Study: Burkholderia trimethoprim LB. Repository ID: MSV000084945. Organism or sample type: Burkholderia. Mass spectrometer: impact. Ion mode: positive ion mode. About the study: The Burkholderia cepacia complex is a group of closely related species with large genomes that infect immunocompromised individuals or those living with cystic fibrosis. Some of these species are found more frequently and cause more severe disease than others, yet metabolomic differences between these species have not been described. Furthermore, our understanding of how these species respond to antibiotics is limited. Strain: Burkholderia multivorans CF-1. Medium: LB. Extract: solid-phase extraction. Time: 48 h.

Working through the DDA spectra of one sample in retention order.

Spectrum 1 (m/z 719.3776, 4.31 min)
VS (above 60% of base peak): m/z 360.1919 [C19H26N3O4+]
S (25-60%): m/z 213.1241 [C10H17N2O3+]	217.1343 [C13H17N2O+]	245.1290 [C14H17N2O2+]
M (5-25%): m/z 70.0654 [C4H8N+]	120.0812 [C8H10N+]	214.1266	246.1326	361.1959
W (below 5%): m/z 116.0711 [C5H10NO2+]	218.1377
Annotation: The ion is C38H51N6O8+. Likely class: Polypeptides.

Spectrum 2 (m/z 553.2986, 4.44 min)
VS (above 60% of base peak): m/z 230.1136 [C9H16N3O4+]
M (5-25%): m/z 70.0652 [C4H8N+]	133.0610 [C4H9N2O3+]	213.0865 [C9H13N2O4+]	231.1161	245.1140	553.2979 [C25H41N6O8+ precursor]
W (below 5%): m/z 72.0809 [C4H10N+]	197.1277	213.1237 [C10H17N2O3+]	229.1550	244.1660 [C11H22N3O3+]	326.2074 [C16H28N3O4+]	551.3185
Annotation: Likely formula C25H40N6O8 ([M+H]+, ion C25H41N6O8+).
Candidates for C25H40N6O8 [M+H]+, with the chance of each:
  CCC(C)C(NC(=O)C1CCC(=O)N1)C(=O)NC(C(=O)N1CCCC1C(=O)NC(CC(N)=O)C(=O)O)C(C)C (in silico): 0.16
  CC(C)CC(NC(=O)C1CCC(=O)N1)C(=O)NC(C(=O)N1CCCC1C(=O)NC(CC(N)=O)C(=O)O)C(C)C (in silico): 0.03
  other: 0.81

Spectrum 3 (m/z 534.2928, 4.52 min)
VS (above 60% of base peak): m/z 213.1236 [C10H17N2O3+]
M (5-25%): m/z 70.0654 [C4H8N+]	86.0968 [C5H12N+]	116.0708 [C5H10NO2+]	181.0975 [C9H13N2O2+]	214.1270	326.2067	534.2920 [C26H40N5O7+ precursor]
W (below 5%): m/z 209.0935	391.2337	419.2292 [C21H31N4O5+]
Annotation: Likely formula C26H39N5O7 ([M+H]+, ion C26H40N5O7+).

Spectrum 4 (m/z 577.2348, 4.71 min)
VS (above 60% of base peak): m/z 577.2328 [C28H30FN8O5+ precursor]
S (25-60%): m/z 213.1241
M (5-25%): m/z 70.0653 [C4H8N+]	110.0722	116.0707 [C5H10NO2+]	120.0824 [C5H11FNO+]	139.0855 [C5H9N5+•]	183.1508	211.1449	223.1559	251.1510	267.1294 [C17H16FN2+]	333.0905	447.1747 [C27H20FN6+]
Annotation: Level 4: C28H29FN8O5 | [M+H]+.

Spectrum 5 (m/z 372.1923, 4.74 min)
VS (above 60% of base peak): m/z 132.0809 [C9H10N+]
S (25-60%): m/z 128.0710 [C6H10NO2+]	201.1387 [C13H17N2+]	257.1286 [C15H17N2O2+]	372.1914 [C20H26N3O4+ precursor]
M (5-25%): m/z 70.0654 [C4H8N+]	100.0758 [C5H10NO+]	105.0700 [C8H9+]	133.0847	229.1333 [C14H17N2O+]	258.1317	275.1392 [C15H19N2O3+ (loss of C5H7NO)]
W (below 5%): m/z 84.0812	202.1424
Annotation: Likely formula C20H25N3O4 ([M+H]+, ion C20H26N3O4+). Likely class: Carboxylic acids and derivatives.

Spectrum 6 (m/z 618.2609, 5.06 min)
VS (above 60% of base peak): m/z 217.1340 [C13H17N2O+]
S (25-60%): m/z 70.0654 [C4H8N+]	167.0818 [C8H11N2O2+]	259.0754	360.1922	503.1960 [C24H31N4O6S+]	618.2593 [C29H40N5O8S+ precursor]
M (5-25%): m/z 116.0709 [C5H10NO2+]	195.0768 [C9H11N2O3+]	218.1371	245.1291 [C14H17N2O2+]	263.1396 [C14H19N2O3+]	475.2011 [C23H31N4O5S+]	504.1988
Annotation: Likely formula C29H39N5O8S ([M+H]+, ion C29H40N5O8S+). Likely class: Polypeptides.
Candidates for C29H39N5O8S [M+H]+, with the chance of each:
  CS(=O)CCC(NC(=O)C1CCC(=O)N1)C(=O)N1CCCC1C(=O)NC(Cc1ccccc1)C(=O)N1CCCC1C(=O)O (in silico): 0.12
  other: 0.88

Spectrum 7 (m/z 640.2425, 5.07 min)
VS (above 60% of base peak): m/z 640.2400 [C29H39N5NaO8S+ precursor]
S (25-60%): m/z 576.2428 [C28H35N5NaO7+ (loss of CH4OS)]
M (5-25%): m/z 332.1208 [C11H18N5O7+]	339.1327	380.1594	382.1743	433.1845	435.1995	479.1898	577.2484
W (below 5%): m/z 70.0653 [C4H8N+]	285.1209 [C14H18N2NaO3+]	437.1809	578.2491
Annotation: Likely formula C29H39N5O8S ([M+Na]+, ion C29H39N5NaO8S+).

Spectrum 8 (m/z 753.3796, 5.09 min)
VS (above 60% of base peak): m/z 226.1190 [C10H16N3O3+]	753.3766 [C33H53N8O12+ precursor]
S (25-60%): m/z 70.0653 [C4H8N+]	115.0868 [C5H11N2O+]	355.1617 [C15H23N4O6+]	472.2417 [C20H34N5O8+]
M (5-25%): m/z 198.1240 [C9H16N3O2+]	227.1226	258.1094	357.1776	455.2132	473.2441	507.2556	636.2996 [C28H42N7O10+]
Annotation: Likely formula C33H52N8O12 ([M+H]+, ion C33H53N8O12+).
